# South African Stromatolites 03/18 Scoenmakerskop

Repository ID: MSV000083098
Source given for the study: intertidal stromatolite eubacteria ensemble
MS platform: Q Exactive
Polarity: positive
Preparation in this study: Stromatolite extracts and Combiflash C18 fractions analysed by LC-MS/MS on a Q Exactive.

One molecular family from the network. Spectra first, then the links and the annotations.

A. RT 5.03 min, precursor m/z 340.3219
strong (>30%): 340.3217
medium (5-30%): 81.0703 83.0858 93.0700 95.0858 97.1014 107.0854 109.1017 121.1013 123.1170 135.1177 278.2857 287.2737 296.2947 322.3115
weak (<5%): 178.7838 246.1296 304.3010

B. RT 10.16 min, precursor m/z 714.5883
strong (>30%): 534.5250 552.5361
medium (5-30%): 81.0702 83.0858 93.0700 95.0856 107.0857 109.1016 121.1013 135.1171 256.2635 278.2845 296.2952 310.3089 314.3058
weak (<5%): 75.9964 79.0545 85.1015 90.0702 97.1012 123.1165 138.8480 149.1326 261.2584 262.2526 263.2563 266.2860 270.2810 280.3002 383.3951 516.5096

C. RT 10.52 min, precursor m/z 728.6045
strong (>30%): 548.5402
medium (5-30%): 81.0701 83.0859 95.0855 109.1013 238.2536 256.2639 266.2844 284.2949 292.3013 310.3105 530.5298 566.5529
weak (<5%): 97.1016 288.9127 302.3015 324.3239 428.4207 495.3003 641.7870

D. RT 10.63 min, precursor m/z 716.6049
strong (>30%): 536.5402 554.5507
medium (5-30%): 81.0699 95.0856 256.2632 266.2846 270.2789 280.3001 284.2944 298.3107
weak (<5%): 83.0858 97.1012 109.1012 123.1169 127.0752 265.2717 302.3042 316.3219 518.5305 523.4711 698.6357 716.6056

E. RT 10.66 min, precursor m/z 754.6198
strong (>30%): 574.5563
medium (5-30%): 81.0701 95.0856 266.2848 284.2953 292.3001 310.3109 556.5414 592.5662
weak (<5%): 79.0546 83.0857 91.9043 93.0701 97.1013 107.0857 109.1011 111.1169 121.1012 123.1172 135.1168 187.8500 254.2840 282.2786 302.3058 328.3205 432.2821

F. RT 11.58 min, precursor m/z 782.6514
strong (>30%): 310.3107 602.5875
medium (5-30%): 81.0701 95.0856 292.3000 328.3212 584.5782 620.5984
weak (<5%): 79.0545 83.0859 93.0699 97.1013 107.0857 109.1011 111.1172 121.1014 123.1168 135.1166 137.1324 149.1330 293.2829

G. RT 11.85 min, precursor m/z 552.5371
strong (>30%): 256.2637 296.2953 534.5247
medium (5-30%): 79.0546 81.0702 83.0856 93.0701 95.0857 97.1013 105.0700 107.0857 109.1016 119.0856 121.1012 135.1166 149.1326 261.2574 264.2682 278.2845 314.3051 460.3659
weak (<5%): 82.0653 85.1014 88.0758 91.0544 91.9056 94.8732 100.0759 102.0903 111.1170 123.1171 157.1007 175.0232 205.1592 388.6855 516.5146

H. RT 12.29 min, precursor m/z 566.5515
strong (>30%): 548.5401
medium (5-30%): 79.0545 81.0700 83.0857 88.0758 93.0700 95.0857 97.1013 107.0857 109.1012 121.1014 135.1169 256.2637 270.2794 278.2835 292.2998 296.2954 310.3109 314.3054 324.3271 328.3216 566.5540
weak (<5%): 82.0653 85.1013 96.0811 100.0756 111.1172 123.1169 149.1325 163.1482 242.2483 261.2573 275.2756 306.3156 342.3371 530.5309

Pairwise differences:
C - D: 11.9996 (+C)
D - B: 2.0166 (+H2)
F - C: 54.0469 (+C4H6)
B - G: 162.0511 (+C6H10O5)
F - E: 28.0316 (+C2H4)
H - G: 14.0144 (+CH2)
G - A: 212.2152 (+C14H28O)

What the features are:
D: [M+H]+ of HexCer 35:0;O2, C41H81NO8.
C: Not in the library, but it fragments like HexCer 42:1;O2 offset by -84.0939 = -C6H12. 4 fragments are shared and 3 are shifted. So [M+H]+ of C42H81NO8. The formula is firmer than the structure.
B: Main product ions: 552.5361 C35H70NO3+, 534.5250 C35H68NO2+, 296.2952 C19H38NO+, 256.2635 C16H34NO+. C41H80NO8+; most likely C41H79NO8 as [M+H]+. No structure assigned. Class: Sphingolipids.
F: Composition C46H88NO8+; not identified further.
G: C35H70NO3+; most likely C35H69NO3 as [M+H]+. No structure assigned.
E: Composition C44H84NO8+; not identified further.
H: [M+H]+ of Cer 36:1;O2, C36H71NO3.
A: Fragment formulas: 322.3115 C21H40NO+, 296.2947 C19H38NO+, 95.0858 C7H11+. Composition C21H42NO2+; not identified further.
